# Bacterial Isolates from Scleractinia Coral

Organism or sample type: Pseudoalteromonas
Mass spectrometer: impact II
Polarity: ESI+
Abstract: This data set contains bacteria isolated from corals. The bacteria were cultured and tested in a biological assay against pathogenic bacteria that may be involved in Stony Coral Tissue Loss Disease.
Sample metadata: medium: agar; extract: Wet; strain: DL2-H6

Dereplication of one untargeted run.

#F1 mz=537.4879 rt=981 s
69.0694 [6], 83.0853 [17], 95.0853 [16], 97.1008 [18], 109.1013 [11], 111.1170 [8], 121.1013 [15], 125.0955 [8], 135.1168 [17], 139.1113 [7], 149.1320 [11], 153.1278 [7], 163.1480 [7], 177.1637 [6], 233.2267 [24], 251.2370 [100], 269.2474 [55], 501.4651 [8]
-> Ion formula C34H65O4+; adduct and structure open. Likely class: Fatty Acyls. Confidence 1.00.
Peak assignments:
69.0694 C5H9+
83.0853 C6H11+
95.0853 C7H11+
97.1008 C7H13+
109.1013 C8H13+
111.1170 C8H15+
121.1013 C9H13+
125.0955 C8H13O+
135.1168 C10H15+
139.1113 C9H15O+
149.1320 C11H17+
153.1278 C10H17O+
163.1480 C12H19+
177.1637 C13H21+
233.2267 C17H29+
251.2370 C17H31O+
269.2474 C17H33O2+
501.4651 C34H61O2+

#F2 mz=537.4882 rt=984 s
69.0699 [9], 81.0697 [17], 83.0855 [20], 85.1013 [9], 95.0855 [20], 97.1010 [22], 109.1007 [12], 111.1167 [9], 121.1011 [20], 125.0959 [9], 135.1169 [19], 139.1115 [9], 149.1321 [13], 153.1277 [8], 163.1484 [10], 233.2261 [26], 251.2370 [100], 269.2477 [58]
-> Ion formula C34H65O4+; adduct and structure open. Likely class: Fatty Acyls. Confidence 1.00.
Peak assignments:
69.0699 C5H9+
81.0697 C6H9+
83.0855 C6H11+
85.1013 C6H13+
95.0855 C7H11+
97.1010 C7H13+
109.1007 C8H13+
111.1167 C8H15+
121.1011 C9H13+
125.0959 C8H13O+
135.1169 C10H15+
139.1115 C9H15O+
149.1321 C11H17+
153.1277 C10H17O+
163.1484 C12H19+
233.2261 C17H29+
251.2370 C17H31O+
269.2477 C17H33O2+

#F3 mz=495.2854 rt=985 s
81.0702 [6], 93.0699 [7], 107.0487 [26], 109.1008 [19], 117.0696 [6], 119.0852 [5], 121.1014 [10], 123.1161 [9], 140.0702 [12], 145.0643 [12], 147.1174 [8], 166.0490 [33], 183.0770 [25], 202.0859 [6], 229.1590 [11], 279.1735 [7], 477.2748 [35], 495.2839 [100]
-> C29H39N2O5+; most likely C29H38N2O5 as [M+H]+. No structure assigned. Confidence 0.94.
Peak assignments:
81.0702 C6H9+
93.0699 C7H9+
107.0487 C7H7O+
109.1008 C8H13+
117.0696 C9H9+
119.0852 C9H11+
121.1014 C9H13+
123.1161 C9H15+
140.0702 C7H10NO2+
145.0643 C10H9O+
147.1174 C11H15+
166.0490 C8H8NO3+
183.0770 C8H11N2O3+
202.0859 C12H12NO2+
229.1590 C16H21O+
279.1735 C20H23O+
477.2748 C29H37N2O4+
495.2839 C29H39N2O5+ (precursor)
Possible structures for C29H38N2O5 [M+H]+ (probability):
0.29 Ikarugamycin epoxide, CCC1C(C)CC2C3CC4C=CC(O)=C5C(=O)NC(CCCNC(=O)C=CCC4C3C3OC3C12)C5=O
0.05 Xanthobaccin C, CCC1CC2CC3C4CC=CC(=O)NCCCC5NC(=O)C(=C5O)C(=O)C=CC4CC(=O)C3C2C1C
0.66 none of these

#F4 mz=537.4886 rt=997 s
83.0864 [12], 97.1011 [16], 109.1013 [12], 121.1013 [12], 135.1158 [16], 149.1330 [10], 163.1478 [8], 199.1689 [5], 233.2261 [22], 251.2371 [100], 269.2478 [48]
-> Ion formula C34H65O4+; adduct and structure open. Likely class: Fatty Acyls. Confidence 1.00.
Peak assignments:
83.0864 C6H11+
97.1011 C7H13+
109.1013 C8H13+
121.1013 C9H13+
135.1158 C10H15+
149.1330 C11H17+
163.1478 C12H19+
199.1689 C12H23O2+
233.2261 C17H29+
251.2371 C17H31O+
269.2478 C17H33O2+

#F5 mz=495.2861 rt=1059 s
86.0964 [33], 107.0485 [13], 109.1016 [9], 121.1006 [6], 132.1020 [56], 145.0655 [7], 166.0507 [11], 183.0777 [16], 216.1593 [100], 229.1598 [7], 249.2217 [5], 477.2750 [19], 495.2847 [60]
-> Best formula C29H38N2O5 as [M+H]+; not identified further.
Peak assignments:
86.0964 C5H12N+
107.0485 C7H7O+
109.1016 C8H13+
121.1006 C9H13+
132.1020 C6H14NO2+
145.0655 C10H9O+
166.0507 C8H8NO3+
216.1593 C11H22NO3+
229.1598 C16H21O+
249.2217 C17H29O+
477.2750 C29H37N2O4+
495.2847 C29H39N2O5+ (precursor)
